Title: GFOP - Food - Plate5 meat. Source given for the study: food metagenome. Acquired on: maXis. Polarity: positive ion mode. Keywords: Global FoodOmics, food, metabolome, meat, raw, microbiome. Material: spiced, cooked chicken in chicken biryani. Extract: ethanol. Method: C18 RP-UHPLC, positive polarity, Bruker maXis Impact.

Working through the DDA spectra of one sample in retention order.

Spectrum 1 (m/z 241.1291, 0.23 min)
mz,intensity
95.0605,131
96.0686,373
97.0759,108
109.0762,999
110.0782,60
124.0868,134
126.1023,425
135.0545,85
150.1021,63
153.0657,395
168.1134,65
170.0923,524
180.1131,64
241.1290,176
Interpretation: [M+H]+, C10H16N4O3, Cn1cncc1CC(N=C(O)CCN)C(=O)O, Anserine [level 2] Regioisomers cannot be ruled out by MS2. (Organic acids and derivatives / Peptidomimetics).
Annotated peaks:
95.0605 C5H7N2+ from *Cc1cncn1C
97.0759 C5H9N2+ from *Cc1cncn1C
109.0762 C6H9N2+
124.0868 C6H10N3+
126.1023 C6H12N3+
135.0545 C7H7N2O+
150.1021 C8H12N3+
153.0657 C7H9N2O2+ from *C(Cc1cncn1C)C(=O)O
170.0923 C7H12N3O2+
180.1131 C9H14N3O+
241.1290 C10H17N4O3+ precursor

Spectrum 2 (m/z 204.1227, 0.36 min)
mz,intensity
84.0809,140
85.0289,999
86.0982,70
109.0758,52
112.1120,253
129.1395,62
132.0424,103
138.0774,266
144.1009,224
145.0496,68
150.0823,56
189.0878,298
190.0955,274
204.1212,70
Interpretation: Ion formula C9H18NO4+; adduct and structure open.
Annotated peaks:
84.0809 C5H10N+
85.0289 C4H5O2+
112.1120 C7H14N+
144.1009 C7H14NO2+
145.0496 C6H9O4+
204.1212 C9H18NO4+ precursor

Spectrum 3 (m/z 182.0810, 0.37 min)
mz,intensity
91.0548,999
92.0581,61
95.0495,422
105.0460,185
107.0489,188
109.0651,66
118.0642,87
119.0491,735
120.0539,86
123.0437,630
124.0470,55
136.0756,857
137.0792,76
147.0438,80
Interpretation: Tyrosine, C9H11NO3, [M+H]+, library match (level 2). SMILES NC(Cc1ccc(O)cc1)C(=O)O. Belongs to Organic acids and derivatives > Carboxylic acids and derivatives.
Annotated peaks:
91.0548 C7H7+ benzyl/tropylium
95.0495 C6H7O+ from *c1ccc(O)cc1
107.0489 C7H7O+ hydroxybenzyl
109.0651 C7H9O+ from *Cc1ccc(O)cc1
118.0642 C8H8N+
119.0491 C8H7O+
123.0437 C7H7O2+
136.0756 C8H10NO+ tyrosine immonium
147.0438 C9H7O2+

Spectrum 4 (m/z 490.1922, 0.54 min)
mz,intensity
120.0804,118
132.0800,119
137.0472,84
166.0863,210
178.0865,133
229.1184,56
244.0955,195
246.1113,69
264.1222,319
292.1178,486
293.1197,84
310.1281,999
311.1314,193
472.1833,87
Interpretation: Likely formula C21H31NO12 ([M+H]+, ion C21H32NO12+). Class: Carboxylic acids and derivatives.
Annotated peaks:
120.0804 C8H10N+
132.0800 C9H10N+
166.0863 C9H12NO2+
178.0865 C10H12NO2+
244.0955 C14H14NO3+
246.1113 C14H16NO3+
264.1222 C14H18NO4+
292.1178 C15H18NO5+
310.1281 C15H20NO6+
Possible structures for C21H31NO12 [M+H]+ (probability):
O=C(O)C(Cc1ccccc1)NCC1(O)OCC(O)C(OC2OC(CO)C(O)C(O)C2O)C1O, p=0.24
O=C(O)C(Cc1ccccc1)NCC1(O)OC(CO)C(OC2OC(CO)C(O)C(O)C2O)C1O (in silico), p=0.06
not listed, p=0.70

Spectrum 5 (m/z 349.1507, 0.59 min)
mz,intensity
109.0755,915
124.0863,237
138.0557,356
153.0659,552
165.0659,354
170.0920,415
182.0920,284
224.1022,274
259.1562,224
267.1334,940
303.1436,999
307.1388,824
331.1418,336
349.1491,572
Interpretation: Likely formula C16H20N4O5 ([M+H]+, ion C16H21N4O5+).
Annotated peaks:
109.0755 C6H9N2+
124.0863 C6H10N3+
153.0659 C7H9N2O2+
165.0659 C8H9N2O2+
170.0920 C7H12N3O2+
182.0920 C8H12N3O2+
224.1022 C10H14N3O3+
259.1562 C14H19N4O+
267.1334 C13H19N2O4+
303.1436 C15H19N4O3+
307.1388 C14H19N4O4+
349.1491 C16H21N4O5+ precursor
